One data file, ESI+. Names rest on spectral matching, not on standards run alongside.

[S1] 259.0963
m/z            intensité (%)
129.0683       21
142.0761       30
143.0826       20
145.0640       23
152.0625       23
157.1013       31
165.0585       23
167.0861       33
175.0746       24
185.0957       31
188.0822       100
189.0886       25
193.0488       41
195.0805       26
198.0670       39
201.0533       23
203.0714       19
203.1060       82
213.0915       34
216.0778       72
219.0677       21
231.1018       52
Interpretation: Ion formula C15H15O4+; adduct and structure open. Elutes at 3.7 min.
Assigned peaks: m/z 129.0683 C10H9+ (loss of C5H6O4); m/z 142.0761 C11H10+•; m/z 145.0640 C10H9O+ (loss of C5H6O3); m/z 152.0625 C12H8+•; m/z 157.1013 C12H13+ (loss of C3H2O4); m/z 167.0861 C13H11+ (loss of C2H4O4); m/z 175.0746 C11H11O2+ (loss of C4H4O2); m/z 185.0957 C13H13O+ (loss of C2H2O3); m/z 188.0822 C12H12O2+•; m/z 193.0488 C10H9O4+ (loss of C5H6); m/z 195.0805 C14H11O+ (loss of CH2O2 + H2O); m/z 198.0670 C13H10O2+•; m/z 201.0533 C12H9O3+ (loss of C3H6O); m/z 203.1060 C13H15O2+ (loss of C2O2); m/z 213.0915 C14H13O2+ (loss of CH2O2); m/z 216.0778 C13H12O3+•; m/z 231.1018 C14H15O3+ (loss of CO)

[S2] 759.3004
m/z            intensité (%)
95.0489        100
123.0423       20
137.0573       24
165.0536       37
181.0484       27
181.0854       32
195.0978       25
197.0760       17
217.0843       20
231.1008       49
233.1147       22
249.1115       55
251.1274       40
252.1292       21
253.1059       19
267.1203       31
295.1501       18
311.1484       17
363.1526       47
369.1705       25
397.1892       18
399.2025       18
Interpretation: No confident match or formula. Elutes at 4.6 min.

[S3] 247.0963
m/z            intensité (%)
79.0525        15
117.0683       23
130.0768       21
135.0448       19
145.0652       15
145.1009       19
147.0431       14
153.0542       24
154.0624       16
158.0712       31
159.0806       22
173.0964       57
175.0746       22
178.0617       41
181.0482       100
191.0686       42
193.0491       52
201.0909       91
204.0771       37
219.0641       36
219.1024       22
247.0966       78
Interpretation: Ion formula C14H15O4+; adduct and structure open. Elutes at 4.3 min.
Assigned peaks: m/z 117.0683 C9H9+ (loss of C5H6O4); m/z 130.0768 C10H10+•; m/z 145.0652 C10H9O+ (loss of C4H6O3); m/z 145.1009 C11H13+ (loss of C3H2O4); m/z 147.0431 C9H7O2+ (loss of C5H8O2); m/z 153.0542 C8H9O3+ (loss of C6H6O); m/z 154.0624 C8H10O3+•; m/z 158.0712 C11H10O+•; m/z 159.0806 C11H11O+ (loss of C3H4O3); m/z 173.0964 C12H13O+ (loss of C2H2O3); m/z 175.0746 C11H11O2+ (loss of C3H4O2); m/z 178.0617 C10H10O3+•; m/z 181.0482 C9H9O4+ (loss of C5H6); m/z 191.0686 C11H11O3+ (loss of C3H4O); m/z 193.0491 C10H9O4+ (loss of C4H6); m/z 201.0909 C13H13O2+ (loss of CH2O2); m/z 204.0771 C12H12O3+•; m/z 219.0641 C12H11O4+ (loss of C2H4); m/z 219.1024 C13H15O3+ (loss of CO); m/z 247.0966 precursor

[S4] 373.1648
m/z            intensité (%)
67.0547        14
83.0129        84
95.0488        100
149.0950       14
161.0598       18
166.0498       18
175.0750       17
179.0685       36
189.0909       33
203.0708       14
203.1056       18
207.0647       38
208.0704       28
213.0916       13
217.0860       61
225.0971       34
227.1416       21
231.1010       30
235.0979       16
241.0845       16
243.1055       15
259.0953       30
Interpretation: Ion formula C21H25O6+; adduct and structure open. Elutes at 4.0 min.
Assigned peaks: m/z 67.0547 C5H7+; m/z 83.0129 C4H3O2+; m/z 95.0488 C6H7O+; m/z 149.0950 C10H13O+; m/z 161.0598 C10H9O2+; m/z 175.0750 C11H11O2+ (loss of C10H14O4); m/z 179.0685 C10H11O3+ (loss of C11H14O3); m/z 189.0909 C12H13O2+ (loss of C9H12O4); m/z 203.0708 C12H11O3+ (loss of C9H14O3); m/z 203.1056 C13H15O2+ (loss of C8H10O4); m/z 207.0647 C11H11O4+ (loss of C10H14O2); m/z 213.0916 C14H13O2+ (loss of C7H12O4); m/z 217.0860 C13H13O3+ (loss of C8H12O3); m/z 227.1416 C16H19O+ (loss of C5H6O5); m/z 231.1010 C14H15O3+ (loss of C7H10O3); m/z 241.0845 C15H13O3+ (loss of C6H12O3); m/z 259.0953 C15H15O4+ (loss of C6H10O2)

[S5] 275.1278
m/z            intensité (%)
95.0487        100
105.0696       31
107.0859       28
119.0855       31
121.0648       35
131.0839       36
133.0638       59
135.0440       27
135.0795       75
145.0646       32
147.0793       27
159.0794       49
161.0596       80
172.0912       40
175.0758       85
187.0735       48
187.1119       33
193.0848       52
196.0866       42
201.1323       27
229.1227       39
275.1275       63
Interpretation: Ion formula C16H19O4+; adduct and structure open. Elutes at 4.2 min.
Assigned peaks: m/z 95.0487 C6H7O+ (loss of C10H12O3); m/z 105.0696 C8H9+ (loss of C8H10O4); m/z 107.0859 C8H11+ (loss of C8H8O4); m/z 119.0855 C9H11+ (loss of C7H8O4); m/z 121.0648 C8H9O+ (loss of C8H10O3); m/z 131.0839 C10H11+ (loss of C6H8O4); m/z 133.0638 C9H9O+ (loss of C7H10O3); m/z 135.0440 C8H7O2+ (loss of C8H12O2); m/z 135.0795 C9H11O+ (loss of C7H8O3); m/z 145.0646 C10H9O+ (loss of C6H10O3); m/z 147.0793 C10H11O+ (loss of C6H8O3); m/z 159.0794 C11H11O+ (loss of C5H8O3); m/z 161.0596 C10H9O2+ (loss of C6H10O2); m/z 175.0758 C11H11O2+ (loss of C5H8O2); m/z 187.0735 C12H11O2+ (loss of C4H8O2); m/z 187.1119 C13H15O+ (loss of C3H4O3); m/z 193.0848 C11H13O3+ (loss of C5H6O); m/z 196.0866 C14H12O+•; m/z 229.1227 C15H17O2+ (loss of CH2O2); m/z 275.1275 precursor

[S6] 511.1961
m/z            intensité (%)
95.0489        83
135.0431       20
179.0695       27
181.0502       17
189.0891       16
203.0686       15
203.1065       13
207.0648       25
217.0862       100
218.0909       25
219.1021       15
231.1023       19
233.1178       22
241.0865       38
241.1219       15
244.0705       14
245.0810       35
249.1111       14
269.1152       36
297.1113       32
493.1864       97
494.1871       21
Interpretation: Best ion formula, uncertain: C28H31O9+. Elutes at 4.0 min.
Assigned peaks: m/z 95.0489 C6H7O+; m/z 135.0431 C8H7O2+; m/z 179.0695 C10H11O3+; m/z 181.0502 C9H9O4+; m/z 189.0891 C12H13O2+; m/z 203.0686 C12H11O3+; m/z 203.1065 C13H15O2+; m/z 207.0648 C11H11O4+; m/z 217.0862 C13H13O3+; m/z 219.1021 C13H15O3+; m/z 231.1023 C14H15O3+; m/z 233.1178 C14H17O3+; m/z 241.0865 C15H13O3+; m/z 241.1219 C16H17O2+; m/z 244.0705 C14H12O4+•; m/z 245.0810 C14H13O4+; m/z 249.1111 C14H17O4+; m/z 269.1152 C17H17O3+; m/z 297.1113 C18H17O4+; m/z 493.1864 C28H29O8+ (loss of H2O)

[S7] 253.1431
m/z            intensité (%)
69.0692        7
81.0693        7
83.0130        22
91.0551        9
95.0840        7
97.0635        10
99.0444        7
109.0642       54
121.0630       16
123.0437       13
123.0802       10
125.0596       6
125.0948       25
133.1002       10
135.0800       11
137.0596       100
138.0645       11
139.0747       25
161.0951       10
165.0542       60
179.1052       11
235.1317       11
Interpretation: Ion formula C14H21O4+; adduct and structure open. Elutes at 3.7 min.
Assigned peaks: m/z 69.0692 C5H9+ (loss of C9H12O4); m/z 81.0693 C6H9+ (loss of C8H12O4); m/z 83.0130 C4H3O2+ (loss of C10H18O2); m/z 91.0551 C7H7+ (loss of C7H14O4); m/z 95.0840 C7H11+ (loss of C7H10O4); m/z 97.0635 C6H9O+ (loss of C8H12O3); m/z 99.0444 C5H7O2+ (loss of C9H14O2); m/z 109.0642 C7H9O+ (loss of C7H12O3); m/z 125.0596 C7H9O2+ (loss of C7H12O2); m/z 125.0948 C8H13O+ (loss of C6H8O3); m/z 133.1002 C10H13+ (loss of C4H8O4); m/z 135.0800 C9H11O+ (loss of C5H10O3); m/z 139.0747 C8H11O2+ (loss of C6H10O2); m/z 161.0951 C11H13O+ (loss of C3H8O3); m/z 165.0542 C9H9O3+ (loss of C5H12O); m/z 179.1052 C11H15O2+ (loss of C3H6O2); m/z 235.1317 C14H19O3+ (loss of H2O)

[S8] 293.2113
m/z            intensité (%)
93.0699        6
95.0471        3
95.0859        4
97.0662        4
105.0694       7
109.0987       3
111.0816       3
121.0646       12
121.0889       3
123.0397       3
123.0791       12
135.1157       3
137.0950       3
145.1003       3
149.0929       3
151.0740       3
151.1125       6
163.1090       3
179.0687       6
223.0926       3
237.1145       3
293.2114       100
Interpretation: Ion formula C18H29O3+; adduct and structure open. Elutes at 4.9 min.
Assigned peaks: m/z 93.0699 C7H9+; m/z 95.0859 C7H11+ (loss of C11H18O3); m/z 105.0694 C8H9+ (loss of C10H20O3); m/z 121.0646 C8H9O+ (loss of C10H20O2); m/z 135.1157 C10H15+ (loss of C8H14O3); m/z 137.0950 C9H13O+ (loss of C9H16O2); m/z 145.1003 C11H13+ (loss of C7H16O3); m/z 151.0740 C9H11O2+ (loss of C9H18O); m/z 179.0687 C10H11O3+ (loss of C8H18); m/z 293.2114 precursor

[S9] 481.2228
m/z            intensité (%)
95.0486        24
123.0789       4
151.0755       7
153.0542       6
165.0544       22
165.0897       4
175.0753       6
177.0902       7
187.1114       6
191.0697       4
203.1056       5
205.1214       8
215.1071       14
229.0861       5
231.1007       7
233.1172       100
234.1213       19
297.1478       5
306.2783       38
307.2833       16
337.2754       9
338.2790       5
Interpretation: Ion formula C28H33O7+; adduct and structure open. Elutes at 4.8 min.
Assigned peaks: m/z 95.0486 C6H7O+; m/z 151.0755 C9H11O2+; m/z 153.0542 C8H9O3+; m/z 165.0544 C9H9O3+; m/z 165.0897 C10H13O2+; m/z 175.0753 C11H11O2+; m/z 177.0902 C11H13O2+; m/z 187.1114 C13H15O+; m/z 191.0697 C11H11O3+; m/z 203.1056 C13H15O2+; m/z 205.1214 C13H17O2+; m/z 215.1071 C14H15O2+; m/z 229.0861 C14H13O3+; m/z 231.1007 C14H15O3+; m/z 233.1172 C14H17O3+; m/z 297.1478 C19H21O3+ (loss of C9H12O4)

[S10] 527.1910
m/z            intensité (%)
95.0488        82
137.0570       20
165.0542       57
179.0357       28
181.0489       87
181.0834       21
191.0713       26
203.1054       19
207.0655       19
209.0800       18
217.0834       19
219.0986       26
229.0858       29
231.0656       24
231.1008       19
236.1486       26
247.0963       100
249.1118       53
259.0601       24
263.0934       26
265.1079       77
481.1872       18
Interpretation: Ion formula C28H31O10+; adduct and structure open. Elutes at 4.2 min.
Assigned peaks: m/z 95.0488 C6H7O+; m/z 165.0542 C9H9O3+; m/z 181.0489 C9H9O4+; m/z 203.1054 C13H15O2+; m/z 207.0655 C11H11O4+; m/z 209.0800 C11H13O4+; m/z 229.0858 C14H13O3+; m/z 231.0656 C13H11O4+; m/z 231.1008 C14H15O3+; m/z 247.0963 C14H15O4+; m/z 249.1118 C14H17O4+; m/z 259.0601 C14H11O5+; m/z 265.1079 C14H17O5+; m/z 481.1872 C27H29O8+ (loss of CH2O2)

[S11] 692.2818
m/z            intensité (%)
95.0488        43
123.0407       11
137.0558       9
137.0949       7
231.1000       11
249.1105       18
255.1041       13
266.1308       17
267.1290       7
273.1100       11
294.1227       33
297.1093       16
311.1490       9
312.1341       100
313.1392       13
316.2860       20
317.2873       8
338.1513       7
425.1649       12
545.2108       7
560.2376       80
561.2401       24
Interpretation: No confident match or formula. Elutes at 4.3 min.

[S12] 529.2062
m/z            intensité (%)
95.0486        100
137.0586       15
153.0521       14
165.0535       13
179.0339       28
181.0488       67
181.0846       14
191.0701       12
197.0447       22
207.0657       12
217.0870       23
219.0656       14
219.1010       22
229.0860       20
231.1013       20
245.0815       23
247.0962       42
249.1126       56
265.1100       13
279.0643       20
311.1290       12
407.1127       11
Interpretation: Ion formula C28H33O10+; adduct and structure open. Elutes at 4.3 min.
Assigned peaks: m/z 95.0486 C6H7O+; m/z 165.0535 C9H9O3+; m/z 179.0339 C9H7O4+; m/z 181.0488 C9H9O4+; m/z 181.0846 C10H13O3+; m/z 191.0701 C11H11O3+; m/z 197.0447 C9H9O5+; m/z 207.0657 C11H11O4+; m/z 219.0656 C12H11O4+; m/z 219.1010 C13H15O3+; m/z 229.0860 C14H13O3+; m/z 231.1013 C14H15O3+; m/z 245.0815 C14H13O4+; m/z 247.0962 C14H15O4+; m/z 249.1126 C14H17O4+; m/z 279.0643 C17H11O4+; m/z 311.1290 C19H19O4+

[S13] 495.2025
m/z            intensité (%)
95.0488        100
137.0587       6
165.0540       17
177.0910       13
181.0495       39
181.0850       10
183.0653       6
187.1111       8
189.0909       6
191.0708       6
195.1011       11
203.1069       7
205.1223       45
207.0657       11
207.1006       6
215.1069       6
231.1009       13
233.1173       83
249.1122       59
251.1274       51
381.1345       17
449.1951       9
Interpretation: Ion formula C28H31O8+; adduct and structure open. Another ion of the same compound would help confirm this. Elutes at 4.9 min.
Assigned peaks: m/z 95.0488 C6H7O+; m/z 165.0540 C9H9O3+; m/z 177.0910 C11H13O2+; m/z 181.0495 C9H9O4+; m/z 181.0850 C10H13O3+; m/z 183.0653 C9H11O4+; m/z 187.1111 C13H15O+; m/z 189.0909 C12H13O2+; m/z 191.0708 C11H11O3+; m/z 195.1011 C11H15O3+; m/z 203.1069 C13H15O2+; m/z 205.1223 C13H17O2+; m/z 207.0657 C11H11O4+; m/z 207.1006 C12H15O3+; m/z 215.1069 C14H15O2+; m/z 231.1009 C14H15O3+; m/z 233.1173 C14H17O3+; m/z 249.1122 C14H17O4+; m/z 251.1274 C14H19O4+; m/z 381.1345 C22H21O6+ (loss of C6H10O2); m/z 449.1951 C27H29O6+ (loss of CH2O2)

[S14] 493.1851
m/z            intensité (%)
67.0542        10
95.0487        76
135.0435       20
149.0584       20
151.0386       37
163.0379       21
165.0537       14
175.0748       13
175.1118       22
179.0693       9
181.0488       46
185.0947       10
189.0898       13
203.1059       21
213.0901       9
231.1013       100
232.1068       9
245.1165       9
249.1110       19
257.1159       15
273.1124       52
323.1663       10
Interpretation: Ion formula C28H29O8+; adduct and structure open. Another ion of the same compound would help confirm this. Elutes at 4.3 min.
Assigned peaks: m/z 67.0542 C5H7+; m/z 95.0487 C6H7O+; m/z 135.0435 C8H7O2+; m/z 149.0584 C9H9O2+; m/z 151.0386 C8H7O3+; m/z 163.0379 C9H7O3+; m/z 165.0537 C9H9O3+; m/z 175.0748 C11H11O2+; m/z 175.1118 C12H15O+; m/z 179.0693 C10H11O3+; m/z 181.0488 C9H9O4+; m/z 185.0947 C13H13O+; m/z 189.0898 C12H13O2+; m/z 203.1059 C13H15O2+; m/z 213.0901 C14H13O2+; m/z 231.1013 C14H15O3+; m/z 245.1165 C15H17O3+; m/z 249.1110 C14H17O4+; m/z 257.1159 C16H17O3+; m/z 273.1124 C16H17O4+

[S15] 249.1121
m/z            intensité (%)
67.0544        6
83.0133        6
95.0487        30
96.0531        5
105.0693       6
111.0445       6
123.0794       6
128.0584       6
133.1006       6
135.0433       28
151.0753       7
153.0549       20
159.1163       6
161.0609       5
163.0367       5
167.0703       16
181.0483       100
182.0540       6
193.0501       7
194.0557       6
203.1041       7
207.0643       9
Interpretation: Ion formula C14H17O4+; adduct and structure open. May be an in-source fragment. Elutes at 5.0 min.
Assigned peaks: m/z 67.0544 C5H7+ (loss of C9H10O4); m/z 83.0133 C4H3O2+ (loss of C10H14O2); m/z 95.0487 C6H7O+ (loss of C8H10O3); m/z 105.0693 C8H9+ (loss of C6H8O4); m/z 111.0445 C6H7O2+ (loss of C8H10O2); m/z 133.1006 C10H13+ (loss of C4H4O4); m/z 135.0433 C8H7O2+ (loss of C6H10O2); m/z 151.0753 C9H11O2+ (loss of C5H6O2); m/z 153.0549 C8H9O3+ (loss of C6H8O); m/z 159.1163 C12H15+ (loss of C2H2O4); m/z 167.0703 C9H11O3+ (loss of C5H6O); m/z 181.0483 C9H9O4+ (loss of C5H8); m/z 193.0501 C10H9O4+ (loss of C4H8); m/z 207.0643 C11H11O4+ (loss of C3H6)

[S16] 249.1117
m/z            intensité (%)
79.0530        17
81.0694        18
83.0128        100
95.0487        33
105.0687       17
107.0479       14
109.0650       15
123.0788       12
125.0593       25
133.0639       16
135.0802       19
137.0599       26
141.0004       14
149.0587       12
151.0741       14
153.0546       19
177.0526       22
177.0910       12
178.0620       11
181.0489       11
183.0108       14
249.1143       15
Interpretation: Ion formula C14H17O4+; adduct and structure open. Elutes at 3.8 min.
Assigned peaks: m/z 79.0530 C6H7+ (loss of C8H10O4); m/z 81.0694 C6H9+ (loss of C8H8O4); m/z 83.0128 C4H3O2+ (loss of C10H14O2); m/z 95.0487 C6H7O+ (loss of C8H10O3); m/z 105.0687 C8H9+ (loss of C6H8O4); m/z 107.0479 C7H7O+ (loss of C7H10O3); m/z 109.0650 C7H9O+ (loss of C7H8O3); m/z 125.0593 C7H9O2+ (loss of C7H8O2); m/z 133.0639 C9H9O+ (loss of C5H8O3); m/z 135.0802 C9H11O+ (loss of C5H6O3); m/z 149.0587 C9H9O2+ (loss of C5H8O2); m/z 151.0741 C9H11O2+ (loss of C5H6O2); m/z 153.0546 C8H9O3+ (loss of C6H8O); m/z 177.0526 C10H9O3+ (loss of C4H8O); m/z 177.0910 C11H13O2+ (loss of C3H4O2); m/z 178.0620 C10H10O3+•; m/z 181.0489 C9H9O4+ (loss of C5H8)

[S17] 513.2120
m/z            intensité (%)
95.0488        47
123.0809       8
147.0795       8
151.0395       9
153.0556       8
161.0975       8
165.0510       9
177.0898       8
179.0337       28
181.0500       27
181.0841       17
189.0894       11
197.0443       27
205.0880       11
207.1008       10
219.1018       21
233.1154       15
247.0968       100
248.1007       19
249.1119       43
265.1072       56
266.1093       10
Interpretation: Ion formula C28H33O9+; adduct and structure open. Elutes at 4.4 min.
Assigned peaks: m/z 95.0488 C6H7O+; m/z 147.0795 C10H11O+; m/z 151.0395 C8H7O3+; m/z 177.0898 C11H13O2+; m/z 179.0337 C9H7O4+; m/z 181.0500 C9H9O4+; m/z 181.0841 C10H13O3+; m/z 189.0894 C12H13O2+; m/z 197.0443 C9H9O5+; m/z 207.1008 C12H15O3+; m/z 219.1018 C13H15O3+; m/z 233.1154 C14H17O3+; m/z 247.0968 C14H15O4+; m/z 249.1119 C14H17O4+; m/z 265.1072 C14H17O5+
Ranked candidates for C28H32O9 [M+H]+: Bisvertinolone, CC=CC=CC(=O)C1=C(O)C2(C)C3C(C(=O)C=CC=CC)=C(O)C(C)=C(O)C3(C)OC2(O)C(C)(O)C1=O, p=29%; none of these, p=71%

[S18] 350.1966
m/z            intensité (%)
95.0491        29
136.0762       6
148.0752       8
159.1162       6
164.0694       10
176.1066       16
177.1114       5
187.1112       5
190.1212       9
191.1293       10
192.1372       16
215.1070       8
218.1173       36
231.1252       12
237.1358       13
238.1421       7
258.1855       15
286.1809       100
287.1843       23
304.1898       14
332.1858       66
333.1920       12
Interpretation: C19H28NO5+; most likely C19H27NO5 as [M+H]+. No structure assigned. Elutes at 3.6 min.
Assigned peaks: m/z 95.0491 C6H7O+; m/z 136.0762 C8H10NO+; m/z 148.0752 C9H10NO+; m/z 159.1162 C12H15+ (loss of C7H13NO5); m/z 164.0694 C9H10NO2+ (loss of C10H18O3); m/z 176.1066 C11H14NO+ (loss of C8H14O4); m/z 187.1112 C13H15O+ (loss of C6H13NO4); m/z 190.1212 C12H16NO+ (loss of C7H12O4); m/z 191.1293 C12H17NO+•; m/z 192.1372 C12H18NO+ (loss of C7H10O4); m/z 215.1070 C14H15O2+ (loss of C5H13NO3); m/z 218.1173 C13H16NO2+ (loss of C6H12O3); m/z 231.1252 C14H17NO2+•; m/z 237.1358 C13H19NO3+•; m/z 238.1421 C13H20NO3+ (loss of C6H8O2); m/z 258.1855 C17H24NO+ (loss of C2H4O4); m/z 286.1809 C18H24NO2+ (loss of CH2O2 + H2O); m/z 304.1898 C18H26NO3+ (loss of CH2O2); m/z 332.1858 C19H26NO4+ (loss of H2O)

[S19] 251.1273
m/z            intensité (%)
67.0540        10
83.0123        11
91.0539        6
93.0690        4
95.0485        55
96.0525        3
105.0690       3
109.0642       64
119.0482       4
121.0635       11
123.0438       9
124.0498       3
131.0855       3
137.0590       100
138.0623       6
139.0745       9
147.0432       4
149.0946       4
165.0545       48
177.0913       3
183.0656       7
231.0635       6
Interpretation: Ion formula C14H19O4+; adduct and structure open. Elutes at 3.5 min.
Assigned peaks: m/z 67.0540 C5H7+ (loss of C9H12O4); m/z 83.0123 C4H3O2+ (loss of C10H16O2); m/z 91.0539 C7H7+ (loss of C7H12O4); m/z 95.0485 C6H7O+ (loss of C8H12O3); m/z 109.0642 C7H9O+ (loss of C7H10O3); m/z 121.0635 C8H9O+ (loss of C6H10O3); m/z 139.0745 C8H11O2+ (loss of C6H8O2); m/z 147.0432 C9H7O2+ (loss of C5H12O2); m/z 149.0946 C10H13O+ (loss of C4H6O3); m/z 165.0545 C9H9O3+ (loss of C5H10O); m/z 183.0656 C9H11O4+ (loss of C5H8)

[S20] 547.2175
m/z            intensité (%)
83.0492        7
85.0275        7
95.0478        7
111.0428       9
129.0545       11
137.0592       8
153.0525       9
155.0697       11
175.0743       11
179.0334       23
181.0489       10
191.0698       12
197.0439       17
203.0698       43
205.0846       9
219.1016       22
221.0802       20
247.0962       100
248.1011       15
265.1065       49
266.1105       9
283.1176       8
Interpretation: Ion formula C28H35O11+; adduct and structure open. Elutes at 4.0 min.
Assigned peaks: m/z 83.0492 C5H7O+; m/z 85.0275 C4H5O2+; m/z 95.0478 C6H7O+; m/z 111.0428 C6H7O2+; m/z 129.0545 C6H9O3+; m/z 155.0697 C8H11O3+; m/z 175.0743 C11H11O2+; m/z 179.0334 C9H7O4+; m/z 181.0489 C9H9O4+; m/z 191.0698 C11H11O3+; m/z 197.0439 C9H9O5+; m/z 203.0698 C12H11O3+; m/z 205.0846 C12H13O3+; m/z 219.1016 C13H15O3+; m/z 221.0802 C12H13O4+; m/z 247.0962 C14H15O4+; m/z 265.1065 C14H17O5+; m/z 283.1176 C14H19O6+

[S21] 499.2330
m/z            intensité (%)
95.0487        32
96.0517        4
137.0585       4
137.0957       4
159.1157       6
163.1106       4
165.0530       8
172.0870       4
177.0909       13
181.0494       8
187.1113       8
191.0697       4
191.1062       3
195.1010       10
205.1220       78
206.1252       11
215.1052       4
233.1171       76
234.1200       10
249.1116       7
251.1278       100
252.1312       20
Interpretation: Ion formula C28H35O8+; adduct and structure open. Elutes at 4.6 min.
Assigned peaks: m/z 95.0487 C6H7O+; m/z 159.1157 C12H15+; m/z 165.0530 C9H9O3+; m/z 177.0909 C11H13O2+; m/z 181.0494 C9H9O4+; m/z 187.1113 C13H15O+; m/z 195.1010 C11H15O3+; m/z 205.1220 C13H17O2+; m/z 215.1052 C14H15O2+; m/z 233.1171 C14H17O3+; m/z 249.1116 C14H17O4+; m/z 251.1278 C14H19O4+
Ranked candidates for C28H34O8 [M+H]+: Bisvertinol, CC=CC=CC(=O)C1=C(O)C2(C)C3C(C(=O)C=CC=CC)=C(O)C(C)=C(O)C3(C)OC2(O)C(C)(O)C1, p=21%; CC=CC=CC(O)=C1C(=O)C(C)=C(O)C2(C)OC3(O)C(C)(O)CC4=C(OC(C=CC)CC4=O)C3(C)C12, p=8%; none of these, p=71%

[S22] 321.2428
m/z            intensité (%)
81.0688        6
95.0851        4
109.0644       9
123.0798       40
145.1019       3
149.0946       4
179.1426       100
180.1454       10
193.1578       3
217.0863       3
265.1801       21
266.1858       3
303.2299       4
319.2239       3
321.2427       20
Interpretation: Ion formula C20H33O3+; adduct and structure open. Elutes at 5.1 min.
Assigned peaks: m/z 81.0688 C6H9+; m/z 109.0644 C7H9O+; m/z 149.0946 C10H13O+ (loss of C10H20O2); m/z 179.1426 C12H19O+ (loss of C8H14O2); m/z 265.1801 C16H25O3+ (loss of C4H8); m/z 321.2427 precursor

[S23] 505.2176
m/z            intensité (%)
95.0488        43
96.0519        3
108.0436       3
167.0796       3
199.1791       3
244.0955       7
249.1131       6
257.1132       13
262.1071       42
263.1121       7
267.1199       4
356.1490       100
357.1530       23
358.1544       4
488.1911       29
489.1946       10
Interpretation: Ion formula C25H33N2O9+; adduct and structure open. Elutes at 3.4 min.
Assigned peaks: m/z 95.0488 C6H7O+; m/z 244.0955 C14H14NO3+; m/z 257.1132 C11H17N2O5+; m/z 262.1071 C14H16NO4+; m/z 356.1490 C20H22NO5+ (loss of C5H11NO4); m/z 488.1911 C25H30NO9+ (loss of NH3)

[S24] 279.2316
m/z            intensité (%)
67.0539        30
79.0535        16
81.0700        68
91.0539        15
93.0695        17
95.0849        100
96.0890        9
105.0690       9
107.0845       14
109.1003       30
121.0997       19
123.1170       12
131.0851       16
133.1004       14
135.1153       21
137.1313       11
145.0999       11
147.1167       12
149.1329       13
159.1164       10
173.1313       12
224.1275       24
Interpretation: Level 3: C18H30O2 | [M+H]+ | FA 18:3 or isomer. Double-bond position and branching are not determined. Elutes at 5.0 min.
Assigned peaks: m/z 67.0539 C5H7+; m/z 79.0535 C6H7+; m/z 81.0700 C6H9+ (loss of C12H22O2); m/z 91.0539 C7H7+ (loss of C11H24O2); m/z 93.0695 C7H9+ (loss of C11H22O2); m/z 95.0849 C7H11+ (loss of C11H20O2); m/z 105.0690 C8H9+ (loss of C10H22O2); m/z 107.0845 C8H11+ (loss of C10H20O2); m/z 109.1003 C8H13+ (loss of C10H18O2); m/z 121.0997 C9H13+ (loss of C9H18O2); m/z 123.1170 C9H15+ (loss of C9H16O2); m/z 131.0851 C10H11+ (loss of C8H20O2); m/z 133.1004 C10H13+ (loss of C8H18O2); m/z 135.1153 C10H15+ (loss of C8H16O2); m/z 137.1313 C10H17+ (loss of C8H14O2); m/z 145.0999 C11H13+ (loss of C7H18O2); m/z 147.1167 C11H15+ (loss of C7H16O2); m/z 149.1329 C11H17+ (loss of C7H14O2)

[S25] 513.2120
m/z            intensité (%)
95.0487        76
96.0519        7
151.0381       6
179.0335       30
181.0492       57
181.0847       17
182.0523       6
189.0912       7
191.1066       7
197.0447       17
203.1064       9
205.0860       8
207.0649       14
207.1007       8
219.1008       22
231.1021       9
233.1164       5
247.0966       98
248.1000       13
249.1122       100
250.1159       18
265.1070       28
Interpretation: Ion formula C28H33O9+; adduct and structure open. Elutes at 5.0 min.
Assigned peaks: m/z 95.0487 C6H7O+; m/z 151.0381 C8H7O3+; m/z 179.0335 C9H7O4+; m/z 181.0492 C9H9O4+; m/z 181.0847 C10H13O3+; m/z 189.0912 C12H13O2+; m/z 191.1066 C12H15O2+; m/z 197.0447 C9H9O5+; m/z 203.1064 C13H15O2+; m/z 205.0860 C12H13O3+; m/z 207.0649 C11H11O4+; m/z 207.1007 C12H15O3+; m/z 219.1008 C13H15O3+; m/z 231.1021 C14H15O3+; m/z 233.1164 C14H17O3+; m/z 247.0966 C14H15O4+; m/z 249.1122 C14H17O4+; m/z 265.1070 C14H17O5+
Ranked candidates for C28H32O9 [M+H]+: Bisvertinolone, CC=CC=CC(=O)C1=C(O)C2(C)C3C(C(=O)C=CC=CC)=C(O)C(C)=C(O)C3(C)OC2(O)C(C)(O)C1=O, p=29%; none of these, p=71%

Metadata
Organism: Paraphoma fimeti
MS platform: impact HD
Preparation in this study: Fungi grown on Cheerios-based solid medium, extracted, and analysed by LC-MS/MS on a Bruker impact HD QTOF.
Run details: medium: Cheerios-based medium; material: fungal culture extract
Dataset: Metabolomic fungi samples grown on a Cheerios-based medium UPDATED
